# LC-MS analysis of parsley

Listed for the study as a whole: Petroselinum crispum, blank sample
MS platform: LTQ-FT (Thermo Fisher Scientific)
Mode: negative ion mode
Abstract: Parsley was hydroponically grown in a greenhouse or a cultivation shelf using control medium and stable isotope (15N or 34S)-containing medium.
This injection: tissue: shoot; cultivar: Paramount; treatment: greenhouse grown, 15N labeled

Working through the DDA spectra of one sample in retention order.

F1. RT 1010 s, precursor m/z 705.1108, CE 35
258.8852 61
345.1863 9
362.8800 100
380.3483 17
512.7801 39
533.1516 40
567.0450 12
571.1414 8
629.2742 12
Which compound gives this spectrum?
Formula only (level 4): ion C28H32BrF2N2O12-; adduct uncertain.
Peak formulas, by exact mass: 258.8852 C2BrN2O8-

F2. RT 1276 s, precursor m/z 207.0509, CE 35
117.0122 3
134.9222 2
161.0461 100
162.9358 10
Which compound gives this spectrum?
Composition C7H11O7-; not identified further. Estimated probability 1.00.
Peak formulas, by exact mass: 161.0461 C6H9O5- (CH2O2 lost)

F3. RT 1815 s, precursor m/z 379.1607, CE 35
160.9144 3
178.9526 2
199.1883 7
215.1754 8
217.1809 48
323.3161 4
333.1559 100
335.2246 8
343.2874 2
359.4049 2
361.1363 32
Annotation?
Composition C16H27O10-; not identified further. Estimated probability 0.92.
Peak formulas, by exact mass: 333.1559 C15H25O8- (CH2O2 lost); 217.1809 C12H25O3-

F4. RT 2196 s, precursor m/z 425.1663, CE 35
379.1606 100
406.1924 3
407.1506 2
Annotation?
Composition C17H29O12-; not identified further. Estimated probability 0.95.
Peak formulas, by exact mass: 379.1606 C16H27O10- (CH2O2 lost)

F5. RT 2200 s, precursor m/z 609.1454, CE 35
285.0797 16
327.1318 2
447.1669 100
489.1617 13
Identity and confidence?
Composition C27H29O16-; not identified further. Estimated probability 0.93.
Peak formulas, by exact mass: 447.1669 C23H27O9-

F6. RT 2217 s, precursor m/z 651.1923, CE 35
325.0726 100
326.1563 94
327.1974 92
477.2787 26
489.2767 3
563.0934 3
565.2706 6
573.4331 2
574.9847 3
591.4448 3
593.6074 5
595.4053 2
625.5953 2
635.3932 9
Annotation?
Composition C30H35O16-; not identified further. Estimated probability 0.92.
Peak formulas, by exact mass: 327.1974 C21H27O3-; 325.0726 C18H13O6-

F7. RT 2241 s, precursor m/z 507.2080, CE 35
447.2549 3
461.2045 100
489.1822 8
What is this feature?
Composition C22H35O13-; not identified further. Estimated probability 0.97.
Peak formulas, by exact mass: 461.2045 C21H33O11- (CH2O2 lost)

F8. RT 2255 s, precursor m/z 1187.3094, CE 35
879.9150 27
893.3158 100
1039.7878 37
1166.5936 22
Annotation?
Composition C54H59O30-; not identified further. Estimated probability 0.97.

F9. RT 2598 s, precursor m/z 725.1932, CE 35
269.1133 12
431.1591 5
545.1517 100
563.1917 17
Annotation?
Composition C32H37O19-; not identified further. Estimated probability 0.96.
Peak formulas, by exact mass: 545.1517 C23H29O15-

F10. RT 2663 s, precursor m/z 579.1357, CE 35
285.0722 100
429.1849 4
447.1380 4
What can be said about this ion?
Composition C26H27O15-; not identified further. Estimated probability 0.91.

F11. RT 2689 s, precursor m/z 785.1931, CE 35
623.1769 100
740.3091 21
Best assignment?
Composition C37H37O19-; not identified further. Class: Flavonoids. Estimated probability 0.97.
Peak formulas, by exact mass: 623.1769 C32H31O13-

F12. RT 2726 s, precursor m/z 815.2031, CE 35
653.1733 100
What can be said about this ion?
Composition C38H39O20-; not identified further. Estimated probability 0.99.
Peak formulas, by exact mass: 653.1733 C29H33O17-
